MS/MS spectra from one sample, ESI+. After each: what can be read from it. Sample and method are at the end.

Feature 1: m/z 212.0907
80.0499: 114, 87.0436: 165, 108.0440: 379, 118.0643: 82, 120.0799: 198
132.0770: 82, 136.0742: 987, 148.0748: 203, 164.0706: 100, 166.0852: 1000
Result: C10H14NO4+; most likely C10H13NO4 as [M+H]+. No structure assigned. Observed at 145 s.
Candidates for C10H13NO4 [M+H]+, with the chance of each: 0.33 4-[2-formyl-5-(hydroxymethyl)pyrrol-1-yl]butanoic acid, O=Cc1ccc(CO)n1CCCC(=O)O; 0.04 2-[2-formyl-5-(hydroxymethyl)pyrrol-1-yl]butanoic acid, CCC(C(=O)O)n1c(C=O)ccc1CO; 0.63 other
Peak formulas, by exact mass: 166.0852 C9H12NO2+; 164.0706 C9H10NO2+; 148.0748 C9H10NO+; 136.0742 C8H10NO+; 120.0799 C8H10N+; 118.0643 C8H8N+; 108.0440 C6H6NO+; 87.0436 C4H7O2+; 80.0499 C5H6N+

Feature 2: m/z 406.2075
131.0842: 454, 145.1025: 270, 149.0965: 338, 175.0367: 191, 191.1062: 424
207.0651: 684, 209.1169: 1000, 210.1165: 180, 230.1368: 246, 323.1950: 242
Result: Ion formula C18H32NO9+; adduct and structure open. Likely class: Fatty Acyls. Observed at 170 s.
Peak formulas, by exact mass: 230.1368 C11H20NO4+; 209.1169 C12H17O3+; 207.0651 C11H11O4+; 191.1062 C12H15O2+; 175.0367 C10H7O3+; 131.0842 C10H11+

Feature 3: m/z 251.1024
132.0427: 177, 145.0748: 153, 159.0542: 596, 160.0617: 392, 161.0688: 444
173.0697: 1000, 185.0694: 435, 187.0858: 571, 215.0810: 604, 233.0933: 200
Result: C12H15N2O4+; most likely C12H14N2O4 as [M+H]+. No structure assigned. Observed at 173 s.
Candidates for C12H14N2O4 [M+H]+, with the chance of each: 0.18 2-(furan-2-yl)-5-(2S,3S,4-trihydroxybutyl)pyrazine, OCC(O)C(O)Cc1cnc(-c2ccco2)cn1; 0.12 2-(furan-2-yl)-6-(2S,3S,4-trihydroxybutyl)pyrazine, OCC(O)C(O)Cc1cncc(-c2ccco2)n1; 0.05 OCC(O)C(O)C(O)c1cnc2ccccc2n1; 0.65 other
Peak formulas, by exact mass: 215.0810 C12H11N2O2+; 187.0858 C11H11N2O+; 185.0694 C11H9N2O+; 173.0697 C10H9N2O+; 160.0617 C9H8N2O+•; 159.0542 C9H7N2O+; 145.0748 C9H9N2+; 132.0427 C8H6NO+

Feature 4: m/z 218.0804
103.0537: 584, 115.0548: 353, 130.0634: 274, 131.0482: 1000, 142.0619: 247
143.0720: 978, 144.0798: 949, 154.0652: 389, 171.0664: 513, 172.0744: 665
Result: C12H12NO3+; most likely C12H11NO3 as [M+H]+. No structure assigned. Observed at 195 s.
Peak formulas, by exact mass: 172.0744 C11H10NO+; 171.0664 C11H9NO+•; 154.0652 C11H8N+; 144.0798 C10H10N+; 143.0720 C10H9N+•; 131.0482 C9H7O+; 130.0634 C9H8N+; 103.0537 C8H7+

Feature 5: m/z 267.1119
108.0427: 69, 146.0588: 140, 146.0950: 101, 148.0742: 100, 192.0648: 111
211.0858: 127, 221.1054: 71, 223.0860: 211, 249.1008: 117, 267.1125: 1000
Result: Best ion formula, uncertain: C16H15N2O2+. Observed at 202 s.
Peak formulas, by exact mass: 267.1125 C16H15N2O2+ (precursor); 249.1008 C16H13N2O+; 223.0860 C14H11N2O+; 221.1054 C15H13N2+; 211.0858 C13H11N2O+; 148.0742 C9H10NO+; 146.0950 C10H12N+; 146.0588 C9H8NO+

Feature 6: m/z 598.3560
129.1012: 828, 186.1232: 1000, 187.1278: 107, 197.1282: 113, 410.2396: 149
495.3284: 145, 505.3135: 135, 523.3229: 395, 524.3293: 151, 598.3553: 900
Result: C27H48N7O8+; most likely C27H47N7O8 as [M+H]+. No structure assigned. Likely class: Polypeptides. Observed at 215 s.
Peak formulas, by exact mass: 598.3553 C27H48N7O8+ (precursor); 523.3229 C25H43N6O6+; 505.3135 C25H41N6O5+; 495.3284 C24H43N6O5+; 197.1282 C10H17N2O2+; 186.1232 C8H16N3O2+; 129.1012 C6H13N2O+

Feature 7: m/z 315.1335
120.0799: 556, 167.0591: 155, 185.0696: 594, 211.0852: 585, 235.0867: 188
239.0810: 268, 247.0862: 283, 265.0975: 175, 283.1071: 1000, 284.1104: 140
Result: C17H19N2O4+; most likely C17H18N2O4 as [M+H]+. No structure assigned. Likely class: Harmala alkaloids. Observed at 219 s.
Candidates for C17H18N2O4 [M+H]+, with the chance of each: 0.13 COC(CC(=O)c1nccc2c1[nH]c1ccccc12)C(O)CO (in silico); 0.87 other
Peak formulas, by exact mass: 283.1071 C16H15N2O3+; 247.0862 C16H11N2O+; 239.0810 C14H11N2O2+; 211.0852 C13H11N2O+; 185.0696 C11H9N2O+; 167.0591 C11H7N2+; 120.0799 C8H10N+

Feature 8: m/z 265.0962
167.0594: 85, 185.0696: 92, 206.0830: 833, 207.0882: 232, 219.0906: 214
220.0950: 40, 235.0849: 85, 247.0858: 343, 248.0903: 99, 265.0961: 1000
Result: Ion formula C16H13N2O2+; adduct and structure open. Observed at 234 s.
Peak formulas, by exact mass: 265.0961 C16H13N2O2+ (precursor); 247.0858 C16H11N2O+; 235.0849 C15H11N2O+; 219.0906 C15H11N2+; 206.0830 C14H10N2+•; 185.0696 C11H9N2O+; 167.0594 C11H7N2+

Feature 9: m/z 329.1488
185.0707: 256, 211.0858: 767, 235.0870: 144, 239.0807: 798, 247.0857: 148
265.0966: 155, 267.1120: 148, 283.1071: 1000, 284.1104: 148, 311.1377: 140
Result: C18H21N2O4+; most likely C18H20N2O4 as [M+H]+. No structure assigned. Likely class: Harmala alkaloids. Observed at 235 s.
Candidates for C18H20N2O4 [M+H]+, with the chance of each: 0.12 CCOC(CC(=O)c1nccc2c1[nH]c1ccccc12)C(O)CO (in silico); 0.88 other
Peak formulas, by exact mass: 311.1377 C18H19N2O3+; 283.1071 C16H15N2O3+; 267.1120 C16H15N2O2+; 265.0966 C16H13N2O2+; 247.0857 C16H11N2O+; 239.0807 C14H11N2O2+; 211.0858 C13H11N2O+; 185.0707 C11H9N2O+

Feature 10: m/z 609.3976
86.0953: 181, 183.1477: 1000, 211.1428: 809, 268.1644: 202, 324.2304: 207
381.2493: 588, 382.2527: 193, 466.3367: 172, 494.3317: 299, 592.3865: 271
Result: C30H53N6O7+; most likely C30H52N6O7 as [M+H]+. No structure assigned. Likely class: Polypeptides. Observed at 259 s.
Peak formulas, by exact mass: 494.3317 C25H44N5O5+; 466.3367 C24H44N5O4+; 324.2304 C22H30NO+; 268.1644 C13H22N3O3+; 211.1428 C11H19N2O2+; 183.1477 C10H19N2O+; 86.0953 C5H12N+

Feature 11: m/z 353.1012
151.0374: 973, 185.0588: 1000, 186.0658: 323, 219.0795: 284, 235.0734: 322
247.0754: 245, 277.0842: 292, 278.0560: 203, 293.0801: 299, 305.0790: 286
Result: Ion formula C20H17O6+; adduct and structure open. Observed at 268 s.
Peak formulas, by exact mass: 305.0790 C19H13O4+; 293.0801 C18H13O4+; 278.0560 C17H10O4+•; 277.0842 C18H13O3+; 247.0754 C17H11O2+; 235.0734 C16H11O2+; 219.0795 C16H11O+; 186.0658 C12H10O2+•; 185.0588 C12H9O2+; 151.0374 C8H7O3+

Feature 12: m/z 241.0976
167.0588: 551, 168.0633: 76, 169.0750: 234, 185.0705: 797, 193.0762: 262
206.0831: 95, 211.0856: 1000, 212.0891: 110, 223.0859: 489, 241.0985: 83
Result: C14H13N2O2+; most likely C14H12N2O2 as [M+H]+. No structure assigned. Observed at 280 s.
Candidates for C14H12N2O2 [M+H]+, with the chance of each: 0.18 3-hydroxy-1-(9H-pyrido[3,4-b]indol-1-yl)propan-1-one, O=C(CCO)c1nccc2c1[nH]c1ccccc12 (in silico); 0.82 other
Peak formulas, by exact mass: 241.0985 C14H13N2O2+ (precursor); 223.0859 C14H11N2O+; 211.0856 C13H11N2O+; 185.0705 C11H9N2O+; 169.0750 C11H9N2+; 167.0588 C11H7N2+

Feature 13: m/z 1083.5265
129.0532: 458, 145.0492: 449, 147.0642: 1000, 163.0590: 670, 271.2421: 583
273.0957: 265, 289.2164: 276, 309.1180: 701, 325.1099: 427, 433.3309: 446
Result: Ion formula C50H83O25+; adduct and structure open. Likely class: Prenol lipids. Observed at 286 s.
Peak formulas, by exact mass: 433.3309 C27H45O4+; 325.1099 C12H21O10+; 309.1180 C12H21O9+; 273.0957 C12H17O7+; 271.2421 C20H31+; 163.0590 C6H11O5+; 147.0642 C6H11O4+; 145.0492 C6H9O4+; 129.0532 C6H9O3+

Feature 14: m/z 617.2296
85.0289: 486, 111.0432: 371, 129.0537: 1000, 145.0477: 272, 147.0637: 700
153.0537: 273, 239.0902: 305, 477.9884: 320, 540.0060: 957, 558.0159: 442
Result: Ion formula C24H41O18+; adduct and structure open. Observed at 296 s.
Peak formulas, by exact mass: 239.0902 C12H15O5+; 153.0537 C8H9O3+; 147.0637 C6H11O4+; 145.0477 C6H9O4+; 129.0537 C6H9O3+; 111.0432 C6H7O2+; 85.0289 C4H5O2+

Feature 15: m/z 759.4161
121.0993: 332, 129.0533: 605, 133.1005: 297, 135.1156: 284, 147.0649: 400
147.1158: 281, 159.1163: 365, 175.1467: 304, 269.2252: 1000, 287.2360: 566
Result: C38H63O15+; most likely C38H62O15 as [M+H]+. No structure assigned. Likely class: Prenol lipids. Observed at 299 s.
Peak formulas, by exact mass: 287.2360 C20H31O+; 269.2252 C20H29+; 175.1467 C13H19+; 159.1163 C12H15+; 147.1158 C11H15+; 147.0649 C6H11O4+; 135.1156 C10H15+; 133.1005 C10H13+; 129.0533 C6H9O3+

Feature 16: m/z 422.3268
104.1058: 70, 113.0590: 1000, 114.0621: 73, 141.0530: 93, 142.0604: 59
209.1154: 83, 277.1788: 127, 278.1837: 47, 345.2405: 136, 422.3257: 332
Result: Ion formula C25H44NO4+; adduct and structure open. Likely class: Prenol lipids. Observed at 313 s.
Peak formulas, by exact mass: 422.3257 C25H44NO4+ (precursor); 345.2405 C22H33O3+; 277.1788 C17H25O3+; 209.1154 C12H17O3+; 141.0530 C7H9O3+; 113.0590 C6H9O2+; 104.1058 C5H14NO+

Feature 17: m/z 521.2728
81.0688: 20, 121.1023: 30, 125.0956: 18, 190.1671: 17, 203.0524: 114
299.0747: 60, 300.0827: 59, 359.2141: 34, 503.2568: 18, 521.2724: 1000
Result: C26H42NaO9+; most likely C26H42O9 as [M+Na]+. No structure assigned. Observed at 320 s.
Peak formulas, by exact mass: 521.2724 C26H42NaO9+ (precursor); 503.2568 C26H40NaO8+; 300.0827 C13H16O8+•; 299.0747 C13H15O8+; 125.0956 C8H13O+; 81.0688 C6H9+

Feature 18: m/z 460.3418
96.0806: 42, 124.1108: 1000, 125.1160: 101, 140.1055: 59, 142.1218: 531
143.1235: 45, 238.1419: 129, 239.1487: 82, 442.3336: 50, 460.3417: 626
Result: Ion formula C28H46NO4+; adduct and structure open. Observed at 324 s.
Peak formulas, by exact mass: 460.3417 C28H46NO4+ (precursor); 238.1419 C13H20NO3+; 142.1218 C8H16NO+; 140.1055 C8H14NO+; 124.1108 C8H14N+; 96.0806 C6H10N+

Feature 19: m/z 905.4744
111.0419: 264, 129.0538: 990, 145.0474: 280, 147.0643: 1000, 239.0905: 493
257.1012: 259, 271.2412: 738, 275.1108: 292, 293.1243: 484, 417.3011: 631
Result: Ion formula C44H73O19+; adduct and structure open. Likely class: Prenol lipids. Observed at 333 s.
Peak formulas, by exact mass: 275.1108 C12H19O7+; 271.2412 C20H31+; 257.1012 C12H17O6+; 239.0905 C12H15O5+; 147.0643 C6H11O4+; 129.0538 C6H9O3+

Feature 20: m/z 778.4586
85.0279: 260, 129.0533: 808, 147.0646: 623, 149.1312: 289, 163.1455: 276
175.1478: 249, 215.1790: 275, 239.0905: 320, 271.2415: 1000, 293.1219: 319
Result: C38H68NO15+; most likely C38H64O15 as [M+NH4]+. No structure assigned. Likely class: Prenol lipids. Observed at 341 s.
Peak formulas, by exact mass: 293.1219 C12H21O8+; 271.2415 C20H31+; 239.0905 C12H15O5+; 215.1790 C16H23+; 175.1478 C13H19+; 149.1312 C11H17+; 147.0646 C6H11O4+; 129.0533 C6H9O3+; 85.0279 C4H5O2+

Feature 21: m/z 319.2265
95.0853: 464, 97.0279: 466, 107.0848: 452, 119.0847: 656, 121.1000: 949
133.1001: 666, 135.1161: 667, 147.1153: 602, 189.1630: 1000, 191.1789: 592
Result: Ion formula C20H31O3+; adduct and structure open. Observed at 355 s.
Peak formulas, by exact mass: 191.1789 C14H23+; 189.1630 C14H21+; 147.1153 C11H15+; 135.1161 C10H15+; 133.1001 C10H13+; 121.1000 C9H13+; 119.0847 C9H11+; 107.0848 C8H11+; 97.0279 C5H5O2+; 95.0853 C7H11+

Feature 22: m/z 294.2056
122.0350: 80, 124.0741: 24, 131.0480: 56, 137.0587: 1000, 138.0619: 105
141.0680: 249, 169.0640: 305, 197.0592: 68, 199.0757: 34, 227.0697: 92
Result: Ion formula C17H28NO3+; adduct and structure open. Likely class: Phenols. Observed at 367 s.
Peak formulas, by exact mass: 141.0680 C11H9+; 137.0587 C8H9O2+; 131.0480 C9H7O+

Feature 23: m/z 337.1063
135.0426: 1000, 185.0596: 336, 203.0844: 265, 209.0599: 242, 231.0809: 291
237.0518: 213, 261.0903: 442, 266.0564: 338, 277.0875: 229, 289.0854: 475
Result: [M+H-H2O]+ of Sesamin (C20H18O6); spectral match. c1cc2c(cc1C1OCC3C(c4ccc5c(c4)OCO5)OCC13)OCO2. Belongs to Lignans, neolignans and related compounds / Furanoid lignans. Observed at 377 s.
Peak formulas, by exact mass: 289.0854 C19H13O3+; 266.0564 C16H10O4+•; 261.0903 C18H13O2+; 237.0518 C15H9O3+; 203.0844 C16H11+; 185.0596 C12H9O2+; 135.0426 C8H7O2+

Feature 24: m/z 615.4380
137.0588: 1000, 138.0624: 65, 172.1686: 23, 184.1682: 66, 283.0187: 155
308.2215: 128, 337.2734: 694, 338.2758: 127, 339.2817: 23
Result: Ion formula C36H59N2O6+; adduct and structure open. Likely class: Phenols. Observed at 387 s.
Candidates for C18H29NO3 [2M+H]+, with the chance of each: 0.30 Dihydrocapsaicin, COc1cc(CNC(=O)CCCCCCC(C)C)ccc1O; 0.21 n-vanillyldecanamide, CCCCCCCCCC(=O)NCc1ccc(O)c(OC)c1; 0.06 N-[(4-hydroxy-3-methoxyphenyl)methyl]-7-methylnonanamide, CCC(C)CCCCCC(=O)NCc1ccc(O)c(OC)c1; 0.43 other
Peak formulas, by exact mass: 337.2734 C21H37O3+; 308.2215 C18H30NO3+; 184.1682 C11H22NO+; 137.0588 C8H9O2+

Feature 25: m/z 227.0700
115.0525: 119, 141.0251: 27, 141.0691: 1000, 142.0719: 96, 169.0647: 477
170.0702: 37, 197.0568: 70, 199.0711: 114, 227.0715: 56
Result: Ion formula C14H11O3+; adduct and structure open. Observed at 393 s.
Candidates, with the chance of each: 0.10 O=C1C=CCC(C=Cc2ccc3c(c2)OCO3)O1 as [M+H-H2O]+; 0.06 3-(1,3-benzodioxol-5-yl)benzaldehyde, O=Cc1cccc(-c2ccc3c(c2)OCO3)c1 as [M+H]+; 0.05 6-phenyl-1,3-benzodioxole-5-carbaldehyde, O=Cc1cc2c(cc1-c1ccccc1)OCO2 as [M+H]+; 0.04 4-(1,3-benzodioxol-5-yl)benzaldehyde, O=Cc1ccc(-c2ccc3c(c2)OCO3)cc1 as [M+H]+; 0.04 7-(1,3-benzodioxol-5-yl)hepta-2,4,6-trienoic acid, O=C(O)C=CC=CC=Cc1ccc2c(c1)OCO2 as [M+H-H2O]+; 0.71 other
Peak formulas, by exact mass: 227.0715 C14H11O3+ (precursor); 169.0647 C12H9O+; 141.0691 C11H9+; 115.0525 C9H7+

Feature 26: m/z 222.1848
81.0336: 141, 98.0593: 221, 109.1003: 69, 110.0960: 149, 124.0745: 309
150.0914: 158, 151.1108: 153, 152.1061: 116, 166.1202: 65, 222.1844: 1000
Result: Ion formula C14H24NO+; adduct and structure open. Likely class: Pyrrolidines. Observed at 394 s.
Peak formulas, by exact mass: 222.1844 C14H24NO+ (precursor); 152.1061 C9H14NO+; 151.1108 C10H15O+; 150.0914 C9H12NO+; 124.0745 C7H10NO+; 110.0960 C7H12N+; 109.1003 C8H13+; 98.0593 C5H8NO+; 81.0336 C5H5O+

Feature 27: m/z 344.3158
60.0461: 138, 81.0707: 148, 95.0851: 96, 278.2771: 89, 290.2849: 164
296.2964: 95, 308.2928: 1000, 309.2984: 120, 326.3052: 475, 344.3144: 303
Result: Ion formula C20H42NO3+; adduct and structure open. This ion alone may not settle the call. Observed at 397 s.
Peak formulas, by exact mass: 344.3144 C20H42NO3+ (precursor); 326.3052 C20H40NO2+; 308.2928 C20H38NO+; 95.0851 C7H11+

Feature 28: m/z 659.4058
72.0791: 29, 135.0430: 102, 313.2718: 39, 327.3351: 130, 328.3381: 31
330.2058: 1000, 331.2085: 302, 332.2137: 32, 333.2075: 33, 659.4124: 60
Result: Ion formula C40H55N2O6+; adduct and structure open. Likely class: Benzodioxoles. Observed at 416 s.
Peak formulas, by exact mass: 330.2058 C20H28NO3+; 327.3351 C20H43N2O+; 135.0430 C8H7O2+

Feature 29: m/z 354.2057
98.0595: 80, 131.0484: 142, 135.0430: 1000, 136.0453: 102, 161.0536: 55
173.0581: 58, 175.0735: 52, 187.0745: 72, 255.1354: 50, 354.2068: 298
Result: Ion formula C22H28NO3+; adduct and structure open. Likely class: Benzodioxoles. Observed at 435 s.
Peak formulas, by exact mass: 354.2068 C22H28NO3+ (precursor); 255.1354 C17H19O2+; 187.0745 C12H11O2+; 175.0735 C11H11O2+; 173.0581 C11H9O2+; 135.0430 C8H7O2+; 131.0484 C9H7O+; 98.0595 C5H8NO+

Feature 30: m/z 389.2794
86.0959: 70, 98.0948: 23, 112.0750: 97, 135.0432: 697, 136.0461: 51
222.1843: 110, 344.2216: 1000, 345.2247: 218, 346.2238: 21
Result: C23H37N2O3+; most likely C23H33NO3 as [M+NH4]+. No structure assigned. Likely class: Benzodioxoles. Observed at 442 s.
Candidates for C23H33NO3 [M+NH4]+, with the chance of each: 0.21 11-(1,3-benzodioxol-5-yl)-1-piperidin-1-ylundec-10-en-1-one, O=C(CCCCCCCCC=Cc1ccc2c(c1)OCO2)N1CCCCC1 (in silico); 0.79 other
Peak formulas, by exact mass: 344.2216 C21H30NO3+; 222.1843 C14H24NO+; 135.0432 C8H7O2+; 112.0750 C6H10NO+; 86.0959 C5H12N+

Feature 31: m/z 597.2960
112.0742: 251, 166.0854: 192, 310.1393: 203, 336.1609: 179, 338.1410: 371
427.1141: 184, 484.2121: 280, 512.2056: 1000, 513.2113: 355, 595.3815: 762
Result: C36H41N2O6+; most likely C36H40N2O6 as [M+H]+. No structure assigned. Likely class: Benzodioxoles. Observed at 454 s.
Peak formulas, by exact mass: 512.2056 C31H30NO6+; 484.2121 C33H28N2O2+•; 427.1141 C26H19O6+; 338.1410 C23H18N2O+•; 336.1609 C24H20N2+•; 310.1393 C16H22O6+•; 166.0854 C9H12NO2+; 112.0742 C6H10NO+

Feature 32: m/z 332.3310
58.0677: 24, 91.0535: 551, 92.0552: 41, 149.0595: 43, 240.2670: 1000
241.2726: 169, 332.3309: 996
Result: Ion formula C23H42N+; adduct and structure open. Likely class: Benzene and substituted derivatives. Observed at 455 s.
Peak formulas, by exact mass: 332.3309 C23H42N+ (precursor); 240.2670 C16H34N+; 91.0535 C7H7+

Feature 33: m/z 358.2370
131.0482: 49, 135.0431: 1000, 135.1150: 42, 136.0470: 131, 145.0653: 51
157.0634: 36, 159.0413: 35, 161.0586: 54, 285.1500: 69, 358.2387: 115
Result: Ion formula C22H32NO3+; adduct and structure open. Likely class: Benzodioxoles. Observed at 455 s.
Peak formulas, by exact mass: 358.2387 C22H32NO3+ (precursor); 161.0586 C10H9O2+; 135.1150 C10H15+; 135.0431 C8H7O2+; 131.0482 C9H7O+

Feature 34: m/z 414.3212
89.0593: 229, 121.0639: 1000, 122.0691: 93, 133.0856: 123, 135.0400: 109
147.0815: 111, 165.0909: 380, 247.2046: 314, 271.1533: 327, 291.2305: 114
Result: C23H44NO5+; most likely C23H40O5 as [M+NH4]+. No structure assigned. Observed at 459 s.
Candidates for C23H40O5 [M+NH4]+, with the chance of each: 0.30 CCCCCCC(C)(C)c1ccc(OCCOCCOCCOCCO)cc1; 0.70 other
Peak formulas, by exact mass: 271.1533 C14H23O5+; 165.0909 C10H13O2+; 121.0639 C8H9O+

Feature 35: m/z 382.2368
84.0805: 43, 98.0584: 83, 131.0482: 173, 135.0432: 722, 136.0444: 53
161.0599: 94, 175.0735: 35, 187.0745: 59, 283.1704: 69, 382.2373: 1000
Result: Ion formula C24H32NO3+; adduct and structure open. Likely class: Benzodioxoles. Observed at 474 s.
Peak formulas, by exact mass: 382.2373 C24H32NO3+ (precursor); 187.0745 C12H11O2+; 175.0735 C11H11O2+; 135.0432 C8H7O2+; 131.0482 C9H7O+; 84.0805 C5H10N+

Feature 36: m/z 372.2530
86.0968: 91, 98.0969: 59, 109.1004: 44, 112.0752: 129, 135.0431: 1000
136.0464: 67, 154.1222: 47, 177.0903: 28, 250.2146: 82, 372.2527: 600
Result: C23H34NO3+; most likely C23H33NO3 as [M+H]+. No structure assigned. Likely class: Benzodioxoles. Observed at 482 s.
Candidates for C23H33NO3 [M+H]+, with the chance of each: 0.22 11-(1,3-benzodioxol-5-yl)-1-piperidin-1-ylundec-10-en-1-one, O=C(CCCCCCCCC=Cc1ccc2c(c1)OCO2)N1CCCCC1 (in silico); 0.78 other
Peak formulas, by exact mass: 372.2527 C23H34NO3+ (precursor); 250.2146 C16H28NO+; 154.1222 C9H16NO+; 135.0431 C8H7O2+; 112.0752 C6H10NO+; 109.1004 C8H13+; 86.0968 C5H12N+

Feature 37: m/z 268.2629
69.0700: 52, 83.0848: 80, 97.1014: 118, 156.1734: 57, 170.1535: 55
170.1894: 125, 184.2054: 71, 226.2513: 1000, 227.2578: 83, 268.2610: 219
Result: Ion formula C17H34NO+; adduct and structure open. Observed at 484 s.
Candidates for C17H33NO [M+H]+, with the chance of each: 0.10 CCCCC=CCCCCCCCCCNC(C)=O (in silico); 0.90 other
Peak formulas, by exact mass: 268.2610 C17H34NO+ (precursor); 226.2513 C15H32N+; 184.2054 C12H26N+; 170.1894 C11H24N+; 170.1535 C10H20NO+; 156.1734 C10H22N+; 97.1014 C7H13+; 83.0848 C6H11+; 69.0700 C5H9+

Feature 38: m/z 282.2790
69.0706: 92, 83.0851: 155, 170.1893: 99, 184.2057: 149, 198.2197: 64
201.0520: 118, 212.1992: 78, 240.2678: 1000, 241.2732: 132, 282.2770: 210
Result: Ion formula C18H36NO+; adduct and structure open. Observed at 507 s.
Candidates for C18H35NO [M+H]+, with the chance of each: 0.16 CCCCCCC=CCCCCCCCCNC(C)=O (in silico); 0.84 other
Peak formulas, by exact mass: 282.2770 C18H36NO+ (precursor); 240.2678 C16H34N+; 212.1992 C13H26NO+; 198.2197 C13H28N+; 184.2057 C12H26N+; 170.1893 C11H24N+; 83.0851 C6H11+

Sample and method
Source given for the study: food metagenome
Instrument: maXis
Study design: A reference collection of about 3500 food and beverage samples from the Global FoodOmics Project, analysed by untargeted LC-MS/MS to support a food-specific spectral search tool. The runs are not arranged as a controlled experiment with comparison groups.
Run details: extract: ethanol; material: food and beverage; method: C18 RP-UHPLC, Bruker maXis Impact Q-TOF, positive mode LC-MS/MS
Study: Global Foodomics dataset 3500
Tags: food
Repository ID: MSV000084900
